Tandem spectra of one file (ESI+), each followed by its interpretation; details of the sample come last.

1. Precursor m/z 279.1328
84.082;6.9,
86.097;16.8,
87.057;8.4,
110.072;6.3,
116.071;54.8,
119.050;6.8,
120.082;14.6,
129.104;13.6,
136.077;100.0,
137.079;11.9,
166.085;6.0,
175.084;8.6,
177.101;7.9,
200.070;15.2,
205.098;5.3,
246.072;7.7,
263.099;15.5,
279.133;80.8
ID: C14H19N2O4+; most likely C14H18N2O4 as [M+H]+. No structure assigned. Class: Carboxylic acids and derivatives. It comes off at 104 s.
Peaks:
- 279.133: precursor
- 205.098: C11H13N2O2+ (C3H6O2 lost)
- 200.070: C12H10NO2+ (C2H9NO2 lost)
- 136.077: C8H10NO+ (C6H9NO3 lost)
- 119.050: C8H7O+ (C6H12N2O3 lost)
- 116.071: C5H10NO2+ (C9H9NO2 lost)
- 86.097: C5H12N+ (C9H7NO4 lost)
Possible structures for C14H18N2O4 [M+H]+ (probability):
- tyrosyl-proline, NC(Cc1ccc(O)cc1)C(=O)N1CCCC1C(=O)O 0.19
- something else 0.81

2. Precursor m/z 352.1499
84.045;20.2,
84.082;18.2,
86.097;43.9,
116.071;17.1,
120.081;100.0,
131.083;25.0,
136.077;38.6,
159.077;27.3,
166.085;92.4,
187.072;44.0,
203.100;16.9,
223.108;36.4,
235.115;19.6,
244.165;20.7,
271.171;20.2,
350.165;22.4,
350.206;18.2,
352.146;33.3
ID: C16H22N3O6+; most likely C16H21N3O6 as [M+H]+. No structure assigned. It comes off at 118 s.
Peaks:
- 223.108: C11H15N2O3+ (C5H7NO3 lost)
- 187.072: C7H11N2O4+ (C9H11NO2 lost)
- 159.077: C6H11N2O3+ (C10H11NO3 lost)
- 131.083: C5H11N2O2+
- 120.081: C8H10N+
- 116.071: C5H10NO2+
- 86.097: C5H12N+
- 84.045: C4H6NO+

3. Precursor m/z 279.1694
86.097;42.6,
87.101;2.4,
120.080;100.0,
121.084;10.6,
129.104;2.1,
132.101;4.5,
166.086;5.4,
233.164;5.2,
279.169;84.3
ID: Putatively Phenylalanylisoleucine (C15H22N2O3, [M+H]+): CCC(C)C(NC(=O)C(N)Cc1ccccc1)C(=O)O Ambiguous: H-Phe-Leu-OH (CC(C)CC(NC(=O)C(N)Cc1ccccc1)C(=O)O) fits too. Compound class: Organic acids and derivatives > Carboxylic acids and derivatives. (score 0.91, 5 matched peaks). It comes off at 154 s.
Peaks:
- 279.169: precursor
- 233.164: C14H21N2O+ (CH2O2 lost)
- 132.101: C6H14NO2+ (C9H9NO lost)
- 120.080: C8H10N+ (C7H13NO3 lost)
- 86.097: C5H12N+ (C10H11NO3 lost)

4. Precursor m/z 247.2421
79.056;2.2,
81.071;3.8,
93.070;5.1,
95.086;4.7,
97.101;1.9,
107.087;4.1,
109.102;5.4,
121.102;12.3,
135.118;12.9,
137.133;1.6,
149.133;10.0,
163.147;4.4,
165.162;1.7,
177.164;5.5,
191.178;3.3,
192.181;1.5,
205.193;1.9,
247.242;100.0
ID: Ion formula C18H31+; adduct and structure open. It comes off at 505 s.
Peaks:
- 247.242: precursor
- 177.164: C13H21+ (C5H10 lost)
- 149.133: C11H17+ (C7H14 lost)
- 137.133: C10H17+ (C8H14 lost)
- 135.118: C10H15+ (C8H16 lost)
- 121.102: C9H13+ (C9H18 lost)
- 109.102: C8H13+ (C10H18 lost)
- 97.101: C7H13+ (C11H18 lost)
- 95.086: C7H11+ (C11H20 lost)
- 93.070: C7H9+ (C11H22 lost)

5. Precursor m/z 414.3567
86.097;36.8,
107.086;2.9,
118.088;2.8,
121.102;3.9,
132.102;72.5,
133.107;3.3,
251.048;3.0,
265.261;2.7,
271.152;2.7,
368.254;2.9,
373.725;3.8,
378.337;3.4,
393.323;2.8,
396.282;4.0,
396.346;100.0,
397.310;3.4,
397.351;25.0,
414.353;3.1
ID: Ion formula C24H48NO4+; adduct and structure open. Class: Carboxylic acids and derivatives. It comes off at 519 s.
Peaks:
- 396.346: C24H46NO3+ (H2O lost)
- 132.102: C6H14NO2+
- 86.097: C5H12N+

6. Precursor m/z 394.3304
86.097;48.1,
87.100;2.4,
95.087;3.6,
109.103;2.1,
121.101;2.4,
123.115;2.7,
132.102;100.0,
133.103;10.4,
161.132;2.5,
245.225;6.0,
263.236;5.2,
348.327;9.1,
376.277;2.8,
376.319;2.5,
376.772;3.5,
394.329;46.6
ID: Lipid FA 18:2 amide of leucine (C24H43NO3, [M+H]+), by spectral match. Belongs to N-acyl amide. It comes off at 588 s.
Peaks:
- 394.329: precursor
- 348.327: C23H42NO+ (CH2O2 lost)
- 161.132: C12H17+
- 132.102: C6H14NO2+
- 121.101: C9H13+
- 86.097: C5H12N+

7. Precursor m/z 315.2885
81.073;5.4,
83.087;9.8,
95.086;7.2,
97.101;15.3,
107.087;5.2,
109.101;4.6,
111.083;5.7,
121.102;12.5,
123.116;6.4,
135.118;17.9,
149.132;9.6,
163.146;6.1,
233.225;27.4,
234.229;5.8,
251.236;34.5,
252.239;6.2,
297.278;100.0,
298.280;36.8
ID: C19H39O3+; most likely C19H38O3 as [M+H]+. No structure assigned. Class: Fatty Acyls. It comes off at 590 s.
Peaks:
- 297.278: C19H37O2+ (H2O lost)
- 149.132: C11H17+ (C8H22O3 lost)
- 135.118: C10H15+ (C9H24O3 lost)
- 123.116: C9H15+ (C10H24O3 lost)
- 121.102: C9H13+ (C10H26O3 lost)
- 109.101: C8H13+
- 97.101: C7H13+
- 95.086: C7H11+
Possible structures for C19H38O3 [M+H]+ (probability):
- ethyl 3-hydroxyheptadecanoate, CCCCCCCCCCCCCCC(O)CC(=O)OCC 0.10
- something else 0.90

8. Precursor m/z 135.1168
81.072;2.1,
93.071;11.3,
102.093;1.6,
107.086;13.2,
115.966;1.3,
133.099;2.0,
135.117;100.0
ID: Ion formula C10H15+; adduct and structure open. It comes off at 621 s.
Peaks:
- 135.117: precursor
- 107.086: C8H11+ (C2H4 lost)
- 93.071: C7H9+ (C3H6 lost)

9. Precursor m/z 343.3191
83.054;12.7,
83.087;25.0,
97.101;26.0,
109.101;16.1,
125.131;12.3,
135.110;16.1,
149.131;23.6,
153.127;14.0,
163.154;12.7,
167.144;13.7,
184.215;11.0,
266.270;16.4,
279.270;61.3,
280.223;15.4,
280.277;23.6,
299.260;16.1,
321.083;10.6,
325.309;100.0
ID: Ion formula C21H43O3+; adduct and structure open. Class: Fatty Acyls. It comes off at 651 s.
Peaks:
- 325.309: C21H41O2+ (H2O lost)
- 299.260: C18H35O3+ (C3H8 lost)
- 279.270: C19H35O+ (C2H8O2 lost)
- 167.144: C11H19O+ (C10H24O2 lost)
- 153.127: C10H17O+ (C11H26O2 lost)
- 109.101: C8H13+
- 97.101: C7H13+
Possible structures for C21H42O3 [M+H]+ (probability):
- Propylene glycol monostearate, CCCCCCCCCCCCCCCCCC(=O)OCC(C)O 0.47
- 14-hydroxyhenicosanoic acid, CCCCCCCC(O)CCCCCCCCCCCCC(=O)O 0.04
- 15-hydroxyhenicosanoic acid, CCCCCCC(O)CCCCCCCCCCCCCC(=O)O 0.04
- something else 0.45

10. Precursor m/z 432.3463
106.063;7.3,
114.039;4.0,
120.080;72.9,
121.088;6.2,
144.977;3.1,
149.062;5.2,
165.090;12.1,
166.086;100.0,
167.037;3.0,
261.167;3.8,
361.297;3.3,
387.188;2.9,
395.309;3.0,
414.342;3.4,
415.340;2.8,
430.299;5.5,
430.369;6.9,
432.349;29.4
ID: [M+H]+ of C27H45NO3: N-Stearoyl phenylalanine, CCCCCCCCCCCCCCCCCC(=O)NC(Cc1ccccc1)C(=O)O, or an isomer much like it. Class: Carboxylic acids and derivatives. It comes off at 663 s.
Peaks:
- 432.349: precursor
- 166.086: C9H12NO2+
- 120.080: C8H10N+
Possible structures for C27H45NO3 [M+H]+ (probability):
- N-Stearoyl phenylalanine, CCCCCCCCCCCCCCCCCC(=O)NC(Cc1ccccc1)C(=O)O 0.92
- something else 0.08

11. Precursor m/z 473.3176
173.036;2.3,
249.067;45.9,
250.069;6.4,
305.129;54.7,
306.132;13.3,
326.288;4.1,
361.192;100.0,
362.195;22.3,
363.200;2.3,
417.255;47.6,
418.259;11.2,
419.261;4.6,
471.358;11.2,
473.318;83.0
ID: C29H46O3P+; most likely C29H45O3P as [M+H]+. No structure assigned. Class: Benzene and substituted derivatives. It comes off at 699 s.
Peaks:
- 473.318: precursor
- 417.255: C25H38O3P+ (C4H8 lost)
- 361.192: C21H30O3P+ (C8H16 lost)
- 305.129: C17H22O3P+ (C12H24 lost)
- 249.067: C13H14O3P+
Possible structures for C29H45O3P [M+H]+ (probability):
- CC(C)(C)c1ccc(OP(C)(=O)Oc2ccc(C(C)(C)C)cc2C(C)(C)C)c(C(C)(C)C)c1 0.25
- bis(2,4-ditert-butylphenyl) methyl phosphite, COP(Oc1ccc(C(C)(C)C)cc1C(C)(C)C)Oc1ccc(C(C)(C)C)cc1C(C)(C)C 0.14
- Cc1cc(C(C)(C)C)c(OP(O)Oc2ccc(C(C)(C)C)cc2C(C)(C)C)c(C(C)(C)C)c1 0.11
- something else 0.50

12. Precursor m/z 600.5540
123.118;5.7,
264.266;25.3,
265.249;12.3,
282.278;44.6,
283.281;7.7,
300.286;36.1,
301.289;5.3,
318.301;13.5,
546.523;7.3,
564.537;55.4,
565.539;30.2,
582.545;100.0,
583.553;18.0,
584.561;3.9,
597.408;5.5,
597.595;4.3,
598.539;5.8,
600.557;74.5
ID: C36H74NO5+; most likely C36H73NO5 as [M+H]+. No structure assigned. It comes off at 709 s.
Peaks:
- 600.557: precursor
- 582.545: C36H72NO4+ (H2O lost)
- 564.537: C36H70NO3+ (2 H2O lost)
- 546.523: C36H68NO2+ (3 H2O lost)
- 318.301: C18H40NO3+
- 282.278: C18H36NO+

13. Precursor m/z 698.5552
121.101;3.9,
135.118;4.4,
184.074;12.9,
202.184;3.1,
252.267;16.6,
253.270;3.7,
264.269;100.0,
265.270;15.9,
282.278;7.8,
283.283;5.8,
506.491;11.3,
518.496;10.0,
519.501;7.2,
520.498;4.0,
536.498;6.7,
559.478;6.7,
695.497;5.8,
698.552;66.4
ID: Level 3: HexCer 18:1;O2/16:1 | C40H75NO8 | [M+H]+. It comes off at 738 s.
Peaks:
- 698.552: precursor
- 518.496: C34H64NO2+ (C6H12O6 lost)
- 506.491: C33H64NO2+ (C7H12O6 lost)
- 264.269: C18H34N+

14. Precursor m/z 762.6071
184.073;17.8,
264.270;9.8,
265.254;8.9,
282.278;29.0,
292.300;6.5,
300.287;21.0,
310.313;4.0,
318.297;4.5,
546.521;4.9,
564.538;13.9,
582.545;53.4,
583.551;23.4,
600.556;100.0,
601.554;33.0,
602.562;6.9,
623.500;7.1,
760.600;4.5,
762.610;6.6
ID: C42H84NO10+; most likely C42H83NO10 as [M+H]+. No structure assigned. Class: Sphingolipids. It comes off at 757 s.
Peaks:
- 762.610: precursor
- 601.554: C40H73O3+ (C2H11NO7 lost)
- 600.556: C36H74NO5+ (C6H10O5 lost)
- 582.545: C36H72NO4+ (C6H12O6 lost)
- 564.538: C36H70NO3+ (C6H14O7 lost)
- 292.300: C20H38N+
- 265.254: C18H33O+
- 264.270: C18H34N+
- 184.073: C9H12O4+•

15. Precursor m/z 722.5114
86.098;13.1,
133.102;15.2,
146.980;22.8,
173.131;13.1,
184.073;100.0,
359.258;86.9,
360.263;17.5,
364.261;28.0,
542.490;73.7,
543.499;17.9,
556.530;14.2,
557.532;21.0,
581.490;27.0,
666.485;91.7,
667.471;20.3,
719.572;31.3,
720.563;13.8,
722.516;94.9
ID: Ion formula C41H73NO7P+; adduct and structure open. Class: Glycerophospholipids. It comes off at 765 s.
Peaks:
- 722.516: precursor
- 667.471: C38H68O7P+ (C3H5N lost)
- 666.485: C38H69NO6P+ (C3H4O lost)
- 557.532: C38H69O2+ (C3H4NO5P lost)
- 364.261: C18H39NO4P+
- 359.258: C23H35O3+
- 184.073: C5H15NO4P+
- 133.102: C10H13+

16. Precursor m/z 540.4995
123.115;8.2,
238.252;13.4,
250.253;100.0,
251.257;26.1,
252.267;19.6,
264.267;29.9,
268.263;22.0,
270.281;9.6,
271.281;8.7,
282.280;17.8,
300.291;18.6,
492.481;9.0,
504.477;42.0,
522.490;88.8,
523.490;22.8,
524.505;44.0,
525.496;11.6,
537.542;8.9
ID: Ion formula C33H66NO4+; adduct and structure open. It comes off at 775 s.
Peaks:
- 522.490: C33H64NO3+ (H2O lost)
- 504.477: C33H62NO2+ (2 H2O lost)
- 492.481: C32H62NO2+ (CH4O2 lost)
- 300.291: C18H38NO2+
- 282.280: C18H36NO+
- 268.263: C17H34NO+
- 250.253: C17H32N+
- 238.252: C16H32N+

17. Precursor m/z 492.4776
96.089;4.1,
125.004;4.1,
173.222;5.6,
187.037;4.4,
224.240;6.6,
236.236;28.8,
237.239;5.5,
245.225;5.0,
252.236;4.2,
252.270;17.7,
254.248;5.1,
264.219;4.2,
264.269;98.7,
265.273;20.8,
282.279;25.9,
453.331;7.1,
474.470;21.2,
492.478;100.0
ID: Best ion formula, uncertain: C32H62NO2+. This ion alone may not settle the call. It comes off at 781 s.
Peaks:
- 492.478: precursor
- 474.470: C32H60NO+ (H2O lost)
- 282.279: C18H36NO+
- 264.269: C18H34N+
- 254.248: C16H32NO+
- 252.270: C17H34N+
- 236.236: C16H30N+

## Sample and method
Species: Mus musculus
Mass spectrometer: maXis
Preparation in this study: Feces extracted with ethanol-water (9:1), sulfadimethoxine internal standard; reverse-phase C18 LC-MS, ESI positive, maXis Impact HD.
Run details: treatment: high-fat diet; extract: ethanol-water (9:1); method: reverse phase C18, ESI positive, maXis Impact HD; material: feces; strain: FVB; time: 5 months; health: NASH driven HCC, TGFbrko; antibiotics: none
Data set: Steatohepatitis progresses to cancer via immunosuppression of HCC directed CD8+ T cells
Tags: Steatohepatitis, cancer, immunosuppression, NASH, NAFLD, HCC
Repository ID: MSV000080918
